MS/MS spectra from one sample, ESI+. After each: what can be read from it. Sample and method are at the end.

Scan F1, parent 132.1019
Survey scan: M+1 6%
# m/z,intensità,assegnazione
86.0970,1000,C5H12N+ (loss of CH2O2)
Ion formula C6H14NO2+; adduct and structure open. Likely class: Carboxylic acids and derivatives. Observed at 12.0 min. Energy setting: 35.
Chance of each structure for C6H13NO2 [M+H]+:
Isoleucine, CCC(C)C(N)C(=O)O (0.26)
Leucine, CC(C)CC(N)C(=O)O (0.07)
not listed (0.67)

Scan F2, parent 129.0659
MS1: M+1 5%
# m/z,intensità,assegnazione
83.0239,1000,C3H3N2O+ (loss of C2H6O)
84.0276,72,
Ion formula C5H9N2O2+; adduct and structure open. Observed at 6.4 min. Energy setting: 35.

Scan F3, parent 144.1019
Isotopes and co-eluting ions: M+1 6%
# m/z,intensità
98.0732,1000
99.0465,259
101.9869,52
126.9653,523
Ion formula C7H14NO2+; adduct and structure open. Observed at 9.3 min. Energy setting: 35.
Chance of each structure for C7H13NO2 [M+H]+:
Dimethylaminoethyl acrylate, C=CC(=O)OCCN(C)C (0.30)
not listed (0.70)

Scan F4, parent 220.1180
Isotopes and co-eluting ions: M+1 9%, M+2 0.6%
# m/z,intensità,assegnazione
90.0563,484,C3H8NO2+
116.0624,55,
132.0640,369,C5H10NO3+ (loss of C4H8O2)
173.1216,542,
174.1597,104,
184.0945,388,
201.2172,540,
202.1084,1000,C9H16NO4+ (loss of H2O)
203.1015,97,
Ion formula C9H18NO5+; adduct and structure open. Observed at 15.0 min. Energy setting: 35.
Chance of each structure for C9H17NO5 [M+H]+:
pantothenic acid, CC(C)(CO)C(O)C(=O)NCCC(=O)O (0.44)
Hyacinthacine c4, CC1C(O)C(O)C2C(O)C(O)C(CO)N12 (0.09)
not listed (0.47)

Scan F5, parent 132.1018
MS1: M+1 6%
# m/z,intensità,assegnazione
86.0615,1000,C4H8NO+ (loss of C2H6O)
Ion formula C6H14NO2+; adduct and structure open. Observed at 12.1 min. Energy setting: 35.

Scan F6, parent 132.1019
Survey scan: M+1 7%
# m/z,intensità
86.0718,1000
Ion formula C6H14NO2+; adduct and structure open. Observed at 11.4 min. Energy setting: 35.

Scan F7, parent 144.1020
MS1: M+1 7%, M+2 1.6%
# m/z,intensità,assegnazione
98.0598,1000,C5H8NO+ (loss of C2H6O)
99.0880,96,
127.0052,74,
Ion formula C7H14NO2+; adduct and structure open. Observed at 7.2 min. Energy setting: 35.

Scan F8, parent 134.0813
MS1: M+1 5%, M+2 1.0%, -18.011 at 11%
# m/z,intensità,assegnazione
74.0159,142,
88.0387,987,C3H6NO2+ (loss of C2H6O)
116.0464,1000,
Ion formula C5H12NO3+; adduct and structure open. Observed at 6.4 min. Energy setting: 35.

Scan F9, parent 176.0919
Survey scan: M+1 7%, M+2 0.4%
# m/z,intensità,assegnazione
130.0858,1000,C6H12NO2+ (loss of CH2O2)
134.9897,49,
Ion formula C7H14NO4+; adduct and structure open. Observed at 12.2 min. Energy setting: 35.

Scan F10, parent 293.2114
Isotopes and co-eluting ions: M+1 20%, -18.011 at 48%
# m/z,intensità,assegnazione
171.1205,43,
239.2169,42,
257.1940,77,
275.2001,1000,C18H27O2+ (loss of H2O)
276.2823,59,
Ion formula C18H29O3+; adduct and structure open. Observed at 42.3 min. Energy setting: 35.

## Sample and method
Listed for the study as a whole: Jatropha curcas, blank sample
MS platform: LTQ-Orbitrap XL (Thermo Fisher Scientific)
Run details: dev stage: stage 2; tissue: fruit; isolate: KDRI2022_SE15_JC0002
Dataset: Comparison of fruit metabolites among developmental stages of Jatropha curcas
